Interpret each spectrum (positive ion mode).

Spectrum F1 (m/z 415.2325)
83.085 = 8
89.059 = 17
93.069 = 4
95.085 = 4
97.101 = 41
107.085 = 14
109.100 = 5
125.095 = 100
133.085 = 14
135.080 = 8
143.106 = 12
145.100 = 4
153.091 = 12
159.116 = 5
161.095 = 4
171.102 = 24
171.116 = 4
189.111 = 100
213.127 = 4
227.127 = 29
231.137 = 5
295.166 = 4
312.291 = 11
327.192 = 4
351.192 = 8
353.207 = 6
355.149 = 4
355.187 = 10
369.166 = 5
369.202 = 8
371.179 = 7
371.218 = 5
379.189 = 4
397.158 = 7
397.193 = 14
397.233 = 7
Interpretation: Composition C21H35O8+; not identified further. Elutes at 6.9 min.
Peak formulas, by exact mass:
  227.127 C12H19O4+
  213.127 C15H17O+
  189.111 C9H17O4+
  171.116 C13H15+
  171.102 C9H15O3+
  161.095 C11H13O+
  159.116 C12H15+
  153.091 C9H13O2+
  145.100 C11H13+
  143.106 C8H15O2+
  135.080 C9H11O+
  133.085 C6H13O3+
  125.095 C8H13O+
  109.100 C8H13+
  107.085 C8H11+
  97.101 C7H13+
  95.085 C7H11+
  93.069 C7H9+
  89.059 C4H9O2+
  83.085 C6H11+

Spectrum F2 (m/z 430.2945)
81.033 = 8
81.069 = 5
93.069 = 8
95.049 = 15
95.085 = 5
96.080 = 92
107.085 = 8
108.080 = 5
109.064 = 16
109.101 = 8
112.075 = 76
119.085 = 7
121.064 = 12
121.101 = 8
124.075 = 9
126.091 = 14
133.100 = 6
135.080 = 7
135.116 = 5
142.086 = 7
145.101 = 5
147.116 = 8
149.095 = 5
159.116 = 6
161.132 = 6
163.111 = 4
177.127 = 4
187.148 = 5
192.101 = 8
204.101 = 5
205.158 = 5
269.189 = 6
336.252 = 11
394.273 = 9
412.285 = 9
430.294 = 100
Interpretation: Composition C26H40NO4+; not identified further. Elutes at 7.0 min.
Peak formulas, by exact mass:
  430.294 precursor
  394.273 C26H36NO2+ (loss of 2 H2O)
  336.252 C20H34NO3+ (loss of C6H6O)
  269.189 C19H25O+
  205.158 C14H21O+
  204.101 C12H14NO2+
  192.101 C11H14NO2+
  187.148 C14H19+
  177.127 C12H17O+
  163.111 C11H15O+
  161.132 C12H17+
  159.116 C12H15+
  149.095 C10H13O+
  147.116 C11H15+
  145.101 C11H13+
  142.086 C7H12NO2+
  135.116 C10H15+
  135.080 C9H11O+
  133.100 C10H13+
  126.091 C7H12NO+
  124.075 C7H10NO+
  121.101 C9H13+
  121.064 C8H9O+
  119.085 C9H11+
  112.075 C6H10NO+
  109.101 C8H13+
  109.064 C7H9O+
  108.080 C7H10N+
  107.085 C8H11+
  96.080 C6H10N+
  95.085 C7H11+
  95.049 C6H7O+
  93.069 C7H9+
  81.069 C6H9+
  81.033 C5H5O+

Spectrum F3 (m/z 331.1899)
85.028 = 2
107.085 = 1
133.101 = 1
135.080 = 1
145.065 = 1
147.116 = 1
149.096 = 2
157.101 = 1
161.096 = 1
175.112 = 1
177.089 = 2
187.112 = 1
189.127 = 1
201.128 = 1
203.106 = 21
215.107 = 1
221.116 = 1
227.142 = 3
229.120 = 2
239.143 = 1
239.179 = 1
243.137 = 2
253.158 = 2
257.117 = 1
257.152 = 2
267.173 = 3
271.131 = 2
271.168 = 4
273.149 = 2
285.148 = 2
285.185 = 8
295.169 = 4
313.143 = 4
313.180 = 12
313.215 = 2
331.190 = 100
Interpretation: Composition C20H27O4+; not identified further. Elutes at 7.0 min.
Peak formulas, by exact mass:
  331.190 precursor
  271.168 C18H23O2+ (loss of C2H4O2)
  271.131 C17H19O3+ (loss of C3H8O)
  267.173 C19H23O+ (loss of CH2O2 + H2O)
  257.152 C17H21O2+ (loss of C3H6O2)
  257.117 C16H17O3+ (loss of C4H10O)
  253.158 C18H21O+ (loss of C2H6O3)
  243.137 C16H19O2+ (loss of C4H8O2)
  239.179 C18H23+ (loss of C2H4O4)
  227.142 C16H19O+
  221.116 C13H17O3+
  203.106 C13H15O2+
  189.127 C13H17O+
  187.112 C13H15O+
  157.101 C12H13+
  149.096 C10H13O+
  147.116 C11H15+
  145.065 C10H9O+
  135.080 C9H11O+
  133.101 C10H13+
  107.085 C8H11+
  85.028 C4H5O2+

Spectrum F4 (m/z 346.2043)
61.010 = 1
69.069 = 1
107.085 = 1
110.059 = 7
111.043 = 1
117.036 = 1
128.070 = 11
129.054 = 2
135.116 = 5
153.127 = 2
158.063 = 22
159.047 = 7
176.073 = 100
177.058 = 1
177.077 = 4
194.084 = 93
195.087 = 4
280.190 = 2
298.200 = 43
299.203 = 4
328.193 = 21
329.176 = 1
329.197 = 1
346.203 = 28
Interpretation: Tentative composition C17H32NO4S+. Elutes at 7.1 min.
Peak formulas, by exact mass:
  346.203 precursor
  328.193 C17H30NO3S+ (loss of H2O)
  298.200 C16H28NO4+ (loss of CH4S)
  194.084 C7H16NO3S+
  176.073 C7H14NO2S+
  159.047 C7H11O2S+
  158.063 C7H12NOS+
  135.116 C10H15+
  128.070 C6H10NO2+
  110.059 C6H8NO+

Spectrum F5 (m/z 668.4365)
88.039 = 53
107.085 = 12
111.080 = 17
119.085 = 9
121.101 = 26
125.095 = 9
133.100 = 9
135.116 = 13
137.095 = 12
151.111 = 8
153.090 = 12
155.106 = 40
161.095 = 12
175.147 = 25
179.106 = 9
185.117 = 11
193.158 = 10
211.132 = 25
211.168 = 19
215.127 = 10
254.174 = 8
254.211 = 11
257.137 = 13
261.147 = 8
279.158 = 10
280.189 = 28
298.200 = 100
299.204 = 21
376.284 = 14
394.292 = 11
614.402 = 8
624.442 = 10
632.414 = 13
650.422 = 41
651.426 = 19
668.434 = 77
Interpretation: Composition C36H62NO10+; not identified further. Elutes at 7.2 min.
Peak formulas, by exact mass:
  668.434 precursor
  650.422 C36H60NO9+ (loss of H2O)
  632.414 C36H58NO8+ (loss of 2 H2O)
  624.442 C35H62NO8+ (loss of CO2)
  614.402 C36H56NO7+ (loss of 3 H2O)
  394.292 C23H40NO4+
  376.284 C23H38NO3+
  298.200 C16H28NO4+
  280.189 C16H26NO3+
  279.158 C16H23O4+
  261.147 C16H21O3+
  257.137 C13H21O5+
  254.211 C15H28NO2+
  254.174 C14H24NO3+
  215.127 C11H19O4+
  211.168 C13H23O2+
  211.132 C12H19O3+
  193.158 C13H21O+
  185.117 C10H17O3+
  179.106 C11H15O2+
  175.147 C13H19+
  161.095 C11H13O+
  155.106 C9H15O2+
  153.090 C9H13O2+
  151.111 C10H15O+
  137.095 C9H13O+
  135.116 C10H15+
  133.100 C10H13+
  125.095 C8H13O+
  121.101 C9H13+
  119.085 C9H11+
  111.080 C7H11O+
  107.085 C8H11+
  88.039 C3H6NO2+

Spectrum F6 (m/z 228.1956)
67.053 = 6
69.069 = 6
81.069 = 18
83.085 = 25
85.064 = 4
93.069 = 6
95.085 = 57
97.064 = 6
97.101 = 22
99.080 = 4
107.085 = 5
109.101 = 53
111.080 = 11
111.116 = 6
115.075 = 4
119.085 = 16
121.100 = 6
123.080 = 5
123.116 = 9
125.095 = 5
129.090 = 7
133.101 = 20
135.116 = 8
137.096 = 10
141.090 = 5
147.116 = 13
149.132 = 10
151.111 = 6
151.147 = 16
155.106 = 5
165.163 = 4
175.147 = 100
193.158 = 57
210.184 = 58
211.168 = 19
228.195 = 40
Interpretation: Composition C13H26NO2+; not identified further. Elutes at 7.2 min.
Peak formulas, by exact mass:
  228.195 precursor
  211.168 C13H23O2+ (loss of NH3)
  210.184 C13H24NO+ (loss of H2O)
  193.158 C13H21O+ (loss of H2O + NH3)
  175.147 C13H19+ (loss of 2 H2O + NH3)
  165.163 C12H21+ (loss of CH5NO2)
  155.106 C9H15O2+ (loss of C4H11N)
  151.147 C11H19+ (loss of C2H7NO2)
  151.111 C10H15O+ (loss of C3H11NO)
  149.132 C11H17+ (loss of C2H9NO2)
  147.116 C11H15+ (loss of C2H11NO2)
  141.090 C8H13O2+ (loss of C5H13N)
  135.116 C10H15+ (loss of C3H11NO2)
  133.101 C10H13+ (loss of C3H13NO2)
  129.090 C7H13O2+ (loss of C6H13N)
  125.095 C8H13O+
  123.116 C9H15+
  123.080 C8H11O+
  121.100 C9H13+
  119.085 C9H11+
  115.075 C6H11O2+
  111.116 C8H15+
  111.080 C7H11O+
  109.101 C8H13+
  107.085 C8H11+
  97.101 C7H13+
  97.064 C6H9O+
  95.085 C7H11+
  93.069 C7H9+
  83.085 C6H11+
  81.069 C6H9+
  69.069 C5H9+
  67.053 C5H7+

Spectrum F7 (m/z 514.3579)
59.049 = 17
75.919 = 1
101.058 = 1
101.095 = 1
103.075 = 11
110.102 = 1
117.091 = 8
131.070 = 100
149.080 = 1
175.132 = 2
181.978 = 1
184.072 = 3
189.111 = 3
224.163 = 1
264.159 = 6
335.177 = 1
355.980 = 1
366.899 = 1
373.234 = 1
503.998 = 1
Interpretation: Ion C24H52NO10+, likely [M+NH4]+ of C24H48O10; structure open. Elutes at 7.2 min.
Peak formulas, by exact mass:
  264.159 C15H22NO3+
  131.070 C6H11O3+
  117.091 C6H13O2+
  103.075 C5H11O2+
  59.049 C3H7O+
Possible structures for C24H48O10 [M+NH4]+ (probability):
  CC(O)COC(C)COC(C)COC(C)COC(C)COC(C)COC(C)COC(C)C(=O)O (in silico), p=0.16
  CC(O)COC(C)COC(C)COC(C)C(=O)OC(C)COC(C)COC(C)COC(C)CO, p=0.08
  CC(O)COC(C)COC(C)COC(C)COC(C)COC(C)COC(C)COCCC(=O)O, p=0.04
  none of these, p=0.72

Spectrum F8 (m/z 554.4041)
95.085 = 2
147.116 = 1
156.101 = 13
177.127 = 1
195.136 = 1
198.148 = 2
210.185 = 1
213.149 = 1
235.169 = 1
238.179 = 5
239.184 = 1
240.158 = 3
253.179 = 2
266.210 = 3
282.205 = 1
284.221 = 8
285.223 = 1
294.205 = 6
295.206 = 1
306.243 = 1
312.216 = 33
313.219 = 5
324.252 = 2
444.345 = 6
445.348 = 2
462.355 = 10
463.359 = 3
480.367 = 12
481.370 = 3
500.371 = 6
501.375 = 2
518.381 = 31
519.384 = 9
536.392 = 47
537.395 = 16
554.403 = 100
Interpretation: Ion C31H56NO7+, likely [M+H]+ of C31H55NO7; structure open. Elutes at 7.3 min.
Peak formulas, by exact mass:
  554.403 precursor
  536.392 C31H54NO6+ (loss of H2O)
  518.381 C31H52NO5+ (loss of 2 H2O)
  500.371 C31H50NO4+ (loss of 3 H2O)
  480.367 C28H50NO5+ (loss of C3H6O2)
  462.355 C28H48NO4+ (loss of C3H8O3)
  444.345 C28H46NO3+
  324.252 C19H34NO3+
  312.216 C17H30NO4+
  294.205 C17H28NO3+
  284.221 C16H30NO3+
  266.210 C16H28NO2+
  240.158 C13H22NO3+
  238.179 C14H24NO2+
  198.148 C11H20NO2+
  156.101 C8H14NO2+

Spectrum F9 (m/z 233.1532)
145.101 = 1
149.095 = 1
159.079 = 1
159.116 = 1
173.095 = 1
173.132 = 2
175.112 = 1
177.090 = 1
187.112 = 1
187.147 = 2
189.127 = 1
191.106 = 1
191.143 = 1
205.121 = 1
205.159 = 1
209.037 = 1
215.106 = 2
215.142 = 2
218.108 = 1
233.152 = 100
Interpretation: Composition C15H21O2+; not identified further. Elutes at 7.4 min.
Peak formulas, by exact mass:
  233.152 precursor
  215.142 C15H19O+ (loss of H2O)
  205.121 C13H17O2+ (loss of C2H4)
  191.143 C13H19O+ (loss of C2H2O)
  191.106 C12H15O2+ (loss of C3H6)
  189.127 C13H17O+ (loss of C2H4O)
  187.147 C14H19+ (loss of CH2O2)
  187.112 C13H15O+ (loss of C2H6O)
  177.090 C11H13O2+ (loss of C4H8)
  175.112 C12H15O+ (loss of C3H6O)
  173.132 C13H17+ (loss of C2H4O2)
  173.095 C12H13O+ (loss of C3H8O)
  159.116 C12H15+ (loss of C3H6O2)
  159.079 C11H11O+ (loss of C4H10O)
  149.095 C10H13O+ (loss of C5H8O)
  145.101 C11H13+ (loss of C4H8O2)

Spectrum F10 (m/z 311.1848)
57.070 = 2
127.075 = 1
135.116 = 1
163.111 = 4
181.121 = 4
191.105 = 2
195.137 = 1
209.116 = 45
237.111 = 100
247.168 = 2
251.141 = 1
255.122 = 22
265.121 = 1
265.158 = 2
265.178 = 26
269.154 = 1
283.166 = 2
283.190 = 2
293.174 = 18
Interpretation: Composition C17H27O5+; not identified further. Elutes at 7.4 min.
Peak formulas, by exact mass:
  293.174 C17H25O4+ (loss of H2O)
  265.178 C16H25O3+ (loss of CH2O2)
  255.122 C13H19O5+ (loss of C4H8)
  237.111 C13H17O4+ (loss of C4H10O)
  209.116 C12H17O3+
  181.121 C11H17O2+

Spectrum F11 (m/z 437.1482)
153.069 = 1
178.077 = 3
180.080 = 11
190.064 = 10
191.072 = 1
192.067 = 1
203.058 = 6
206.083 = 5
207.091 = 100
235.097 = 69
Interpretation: Level 2: Losartan carboxylic acid | C22H21ClN6O2 | [M+H]+ | CCCCc1nc(Cl)c(C(=O)O)n1Cc1ccc(-c2ccccc2-c2nn[nH]n2)cc1. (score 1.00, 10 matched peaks). Elutes at 7.5 min.
Peak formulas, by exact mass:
  235.097 C14H11N4+ (*Cc1ccc(-c2ccccc2-c2nn[nH]n2)cc1)
  207.091 C14H11N2+
  203.058 C8H12ClN2O2+ (*n1c(CCCC)nc(Cl)c1C(=O)O)
  190.064 C14H8N+
  180.080 C13H10N+
  153.069 C12H9+

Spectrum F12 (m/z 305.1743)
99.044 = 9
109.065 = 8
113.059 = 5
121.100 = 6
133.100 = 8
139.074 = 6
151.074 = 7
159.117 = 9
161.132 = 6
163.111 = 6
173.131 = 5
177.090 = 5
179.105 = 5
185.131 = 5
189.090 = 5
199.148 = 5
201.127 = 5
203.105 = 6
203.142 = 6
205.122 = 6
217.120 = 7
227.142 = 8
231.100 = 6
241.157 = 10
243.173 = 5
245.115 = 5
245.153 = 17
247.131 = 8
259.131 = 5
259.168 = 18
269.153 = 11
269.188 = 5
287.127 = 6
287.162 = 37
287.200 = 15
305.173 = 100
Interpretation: Composition C18H25O4+; not identified further. Elutes at 7.6 min.
Peak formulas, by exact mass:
  305.173 precursor
  287.162 C18H23O3+ (loss of H2O)
  269.153 C18H21O2+ (loss of 2 H2O)
  259.168 C17H23O2+ (loss of CH2O2)
  259.131 C16H19O3+ (loss of C2H6O)
  247.131 C15H19O3+ (loss of C3H6O)
  245.153 C16H21O2+ (loss of C2H4O2)
  243.173 C17H23O+ (loss of CH2O3)
  241.157 C17H21O+ (loss of CH2O2 + H2O)
  231.100 C14H15O3+ (loss of C4H10O)
  227.142 C16H19O+ (loss of C2H6O3)
  217.120 C14H17O2+ (loss of C4H8O2)
  205.122 C13H17O2+
  203.142 C14H19O+
  203.105 C13H15O2+
  201.127 C14H17O+
  199.148 C15H19+
  189.090 C12H13O2+
  185.131 C14H17+
  179.105 C11H15O2+
  177.090 C11H13O2+
  173.131 C13H17+
  163.111 C11H15O+
  161.132 C12H17+
  159.117 C12H15+
  151.074 C9H11O2+
  139.074 C8H11O2+
  133.100 C10H13+
  121.100 C9H13+
  113.059 C6H9O2+
  109.065 C7H9O+
  99.044 C5H7O2+

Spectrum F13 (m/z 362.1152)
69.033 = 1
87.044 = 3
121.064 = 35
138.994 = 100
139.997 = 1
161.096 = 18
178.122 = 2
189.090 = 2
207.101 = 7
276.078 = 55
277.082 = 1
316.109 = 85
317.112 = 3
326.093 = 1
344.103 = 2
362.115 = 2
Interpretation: [M+H]+, C19H20ClNO4, CC(C)(Oc1ccc(CCNC(=O)c2ccc(Cl)cc2)cc1)C(=O)O, bezafibrate [level 2] Stereochemistry is not determined. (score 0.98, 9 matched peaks). Elutes at 7.6 min.
Peak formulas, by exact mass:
  362.115 precursor
  344.103 C19H19ClNO3+ (loss of H2O)
  316.109 C18H19ClNO2+ (loss of CH2O2)
  276.078 C15H15ClNO2+ (*Oc1ccc(CCNC(=O)c2ccc(Cl)cc2)cc1)
  207.101 C12H15O3+ (*CCc1ccc(OC(C)(C)C(=O)O)cc1)
  189.090 C12H13O2+
  161.096 C11H13O+
  138.994 C7H4ClO+ (*C(=O)c1ccc(Cl)cc1)
  121.064 C8H9O+
  87.044 C4H7O2+ (*C(C)(C)C(=O)O)

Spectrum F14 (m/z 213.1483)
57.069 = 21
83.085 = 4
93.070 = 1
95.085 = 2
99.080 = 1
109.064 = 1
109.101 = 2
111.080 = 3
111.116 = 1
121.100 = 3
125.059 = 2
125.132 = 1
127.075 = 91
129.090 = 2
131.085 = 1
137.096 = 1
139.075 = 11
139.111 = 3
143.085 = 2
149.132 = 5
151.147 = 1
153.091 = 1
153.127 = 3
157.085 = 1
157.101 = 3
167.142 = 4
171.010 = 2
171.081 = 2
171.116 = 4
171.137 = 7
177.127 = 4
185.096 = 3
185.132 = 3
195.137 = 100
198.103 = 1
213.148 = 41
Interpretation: Composition C12H21O3+; not identified further. Elutes at 7.6 min.
Peak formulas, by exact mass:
  213.148 precursor
  195.137 C12H19O2+ (loss of H2O)
  171.137 C10H19O2+ (loss of C2H2O)
  167.142 C11H19O+ (loss of CH2O2)
  149.132 C11H17+ (loss of CH2O2 + H2O)
  139.075 C8H11O2+ (loss of C4H10O)
  127.075 C7H11O2+ (loss of C5H10O)
  57.069 C4H9+

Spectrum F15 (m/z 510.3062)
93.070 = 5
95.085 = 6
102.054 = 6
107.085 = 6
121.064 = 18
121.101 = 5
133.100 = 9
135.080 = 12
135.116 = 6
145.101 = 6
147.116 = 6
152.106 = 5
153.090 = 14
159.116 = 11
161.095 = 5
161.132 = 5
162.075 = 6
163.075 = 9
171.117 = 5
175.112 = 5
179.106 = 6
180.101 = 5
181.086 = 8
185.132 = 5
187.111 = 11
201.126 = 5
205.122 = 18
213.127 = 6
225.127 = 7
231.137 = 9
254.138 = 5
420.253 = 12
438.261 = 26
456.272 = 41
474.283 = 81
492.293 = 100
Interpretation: Unknown. Elutes at 7.7 min.

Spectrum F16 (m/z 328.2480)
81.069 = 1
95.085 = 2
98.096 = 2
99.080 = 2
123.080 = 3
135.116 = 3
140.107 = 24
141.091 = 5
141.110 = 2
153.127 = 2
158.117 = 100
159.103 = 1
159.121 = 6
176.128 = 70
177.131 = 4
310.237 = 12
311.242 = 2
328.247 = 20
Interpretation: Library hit: CC(C)CC1NC(=O)CCCCCCCC(C)OC(=O)CC1O; C18H33NO4; [M+H]+. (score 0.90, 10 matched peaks). Elutes at 7.9 min.
Peak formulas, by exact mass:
  328.247 precursor
  310.237 C18H32NO3+ (loss of H2O)
  176.128 C8H18NO3+
  158.117 C8H16NO2+
  140.107 C8H14NO+
  135.116 C10H15+
  123.080 C8H11O+

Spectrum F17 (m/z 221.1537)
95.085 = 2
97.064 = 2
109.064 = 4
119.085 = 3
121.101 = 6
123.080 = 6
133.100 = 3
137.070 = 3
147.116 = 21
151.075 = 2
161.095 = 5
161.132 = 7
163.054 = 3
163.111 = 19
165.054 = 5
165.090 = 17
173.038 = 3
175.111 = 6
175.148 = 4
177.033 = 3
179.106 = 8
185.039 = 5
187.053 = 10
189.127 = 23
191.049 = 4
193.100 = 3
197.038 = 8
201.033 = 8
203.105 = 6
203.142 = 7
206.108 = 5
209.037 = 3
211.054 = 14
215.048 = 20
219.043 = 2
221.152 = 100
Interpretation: Composition C14H21O2+; not identified further. Elutes at 7.9 min.
Peak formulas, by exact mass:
  221.152 precursor
  203.142 C14H19O+ (loss of H2O)
  189.127 C13H17O+ (loss of CH4O)
  179.106 C11H15O2+ (loss of C3H6)
  175.148 C13H19+ (loss of CH2O2)
  175.111 C12H15O+ (loss of C2H6O)
  165.090 C10H13O2+ (loss of C4H8)
  163.111 C11H15O+ (loss of C3H6O)
  161.132 C12H17+ (loss of C2H4O2)
  161.095 C11H13O+ (loss of C3H8O)
  151.075 C9H11O2+ (loss of C5H10)
  147.116 C11H15+ (loss of C3H6O2)
  133.100 C10H13+ (loss of C4H8O2)
  123.080 C8H11O+ (loss of C6H10O)
  121.101 C9H13+
  119.085 C9H11+
  109.064 C7H9O+
  97.064 C6H9O+
  95.085 C7H11+

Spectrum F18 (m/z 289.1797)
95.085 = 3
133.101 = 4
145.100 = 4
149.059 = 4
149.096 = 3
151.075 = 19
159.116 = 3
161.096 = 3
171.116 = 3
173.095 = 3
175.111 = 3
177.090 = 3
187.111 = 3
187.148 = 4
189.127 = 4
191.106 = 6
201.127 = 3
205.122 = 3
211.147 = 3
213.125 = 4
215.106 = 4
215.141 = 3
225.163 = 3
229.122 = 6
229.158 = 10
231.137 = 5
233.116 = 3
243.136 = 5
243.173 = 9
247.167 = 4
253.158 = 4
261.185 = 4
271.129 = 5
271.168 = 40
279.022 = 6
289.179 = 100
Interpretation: Composition C18H25O3+; not identified further. Elutes at 7.9 min.
Peak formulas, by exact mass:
  289.179 precursor
  271.168 C18H23O2+ (loss of H2O)
  253.158 C18H21O+ (loss of 2 H2O)
  247.167 C16H23O2+ (loss of C2H2O)
  243.173 C17H23O+ (loss of CH2O2)
  243.136 C16H19O2+ (loss of C2H6O)
  233.116 C14H17O3+ (loss of C4H8)
  231.137 C15H19O2+ (loss of C3H6O)
  229.158 C16H21O+ (loss of C2H4O2)
  229.122 C15H17O2+ (loss of C3H8O)
  225.163 C17H21+ (loss of CH2O2 + H2O)
  215.141 C15H19O+ (loss of C3H6O2)
  215.106 C14H15O2+ (loss of C4H10O)
  211.147 C16H19+ (loss of C2H6O3)
  205.122 C13H17O2+ (loss of C5H8O)
  201.127 C14H17O+ (loss of C4H8O2)
  191.106 C12H15O2+ (loss of C6H10O)
  189.127 C13H17O+
  187.148 C14H19+
  187.111 C13H15O+
  177.090 C11H13O2+
  175.111 C12H15O+
  173.095 C12H13O+
  171.116 C13H15+
  161.096 C11H13O+
  159.116 C12H15+
  151.075 C9H11O2+
  149.096 C10H13O+
  149.059 C9H9O2+
  145.100 C11H13+
  133.101 C10H13+
  95.085 C7H11+

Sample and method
Source given for the study: environmental samples
MS platform: LTQ Orbitrap Elite
This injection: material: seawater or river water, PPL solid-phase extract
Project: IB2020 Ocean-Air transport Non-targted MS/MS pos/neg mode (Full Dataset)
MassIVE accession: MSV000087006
